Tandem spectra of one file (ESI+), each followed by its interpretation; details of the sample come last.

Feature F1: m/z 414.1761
strong (>30%): 287.1281 [C17H19O4+] 315.1230 [C18H19O5+ (loss of CH9NO4)] 333.1336 [C18H21O6+ (loss of CH7NO3)] 351.1445 [C18H23O7+ (loss of CH5NO2)] 361.1283 [C19H21O7+ (loss of 2 H2O + NH3)] 361.1659 379.1389 [C19H23O8+ (loss of H2O + NH3)] 379.1776 397.1495 [C19H25O9+ (loss of NH3)]
medium (5-30%): 273.1124 [C16H17O4+] 315.1597 319.1178 [C17H19O6+ (loss of C2H9NO3)] 343.1178 [C19H19O6+ (loss of H9NO3)] 343.1550
Interpretation: Likely formula C19H24O9 ([M+NH4]+, ion C19H28NO9+). Estimated probability 0.98. It comes off at 4.6 min.

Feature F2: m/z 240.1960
strong (>30%): 104.0707 [C4H10NO2+] 172.1334 [C9H18NO2+ (loss of C5H8)] 240.1960 [C14H26NO2+ (precursor)]
medium (5-30%): 86.0602 [C4H8NO+] 87.0442 [C4H7O2+] 98.0601 [C5H8NO+] 116.0707 [C5H10NO2+] 170.1177 [C9H16NO2+ (loss of C5H10)]
weak (<5%): 102.0550 152.1072 222.1123
Interpretation: Composition C14H26NO2+; not identified further. Estimated probability 1.00. It comes off at 4.6 min.

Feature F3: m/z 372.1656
strong (>30%): 273.1123 [C16H17O4+ (loss of CH9NO4)] 291.1228 [C16H19O5+ (loss of CH7NO3)] 309.1333 [C16H21O6+ (loss of CH5NO2)] 319.1176 [C17H19O6+ (loss of 2 H2O + NH3)] 319.1544 337.1283 [C17H21O7+ (loss of H2O + NH3)] 337.1652 355.1390 [C17H23O8+ (loss of NH3)]
medium (5-30%): 203.1068 [C13H15O2+] 231.1019 [C14H15O3+] 245.1176 [C15H17O3+] 263.1279 [C15H19O4+] 277.1073 [C15H17O5+ (loss of C2H9NO3)] 291.1587
Interpretation: Likely formula C17H22O8 ([M+NH4]+, ion C17H26NO8+). Estimated probability 0.97. It comes off at 4.6 min.

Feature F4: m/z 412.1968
strong (>30%): 313.1437 [C19H21O4+ (loss of CH9NO4)] 331.1174 [C18H19O6+ (loss of C2H11NO2)] 331.1544 [C19H23O5+ (loss of CH7NO3)] 341.1387 [C20H21O5+ (loss of H9NO3)] 349.1283 [C18H21O7+ (loss of C2H9NO)] 349.1658 [C19H25O6+ (loss of CH5NO2)] 359.1115 359.1494 [C20H23O6+ (loss of 2 H2O + NH3)] 377.1223 377.1606 [C20H25O7+ (loss of H2O + NH3)] 395.1330 395.1720
medium (5-30%): 271.1328 [C17H19O3+] 285.1486 [C18H21O3+]
Interpretation: Likely formula C20H26O8 ([M+NH4]+, ion C20H30NO8+). Estimated probability 0.95. It comes off at 4.6 min.

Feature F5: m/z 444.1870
strong (>30%): 103.0391 [C4H7O3+] 363.1450 [C19H23O7+ (loss of CH7NO3)] 391.1393 [C20H23O8+ (loss of 2 H2O + NH3)] 409.1494 [C20H25O9+ (loss of H2O + NH3)]
medium (5-30%): 89.0599 [C4H9O2+] 131.0704 [C6H11O3+] 133.0861 [C6H13O3+] 317.1392 [C18H21O5+] 331.1186 [C18H19O6+] 345.1341 [C19H21O6+ (loss of CH9NO4)] 349.1290 [C18H21O7+ (loss of C2H9NO3)] 373.1285 [C20H21O7+ (loss of H9NO3)] 381.1553 [C19H25O8+ (loss of CH5NO2)] 427.1613 [C20H27O10+ (loss of NH3)]
Interpretation: Likely formula C20H26O10 ([M+NH4]+, ion C20H30NO10+). Estimated probability 0.98. It comes off at 4.6 min.

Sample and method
Source given for the study: Ocean Environmental Samples
Instrument: Q Exactive
This injection: method: Q Exactive
Dataset: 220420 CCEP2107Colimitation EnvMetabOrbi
Keywords: Ocean
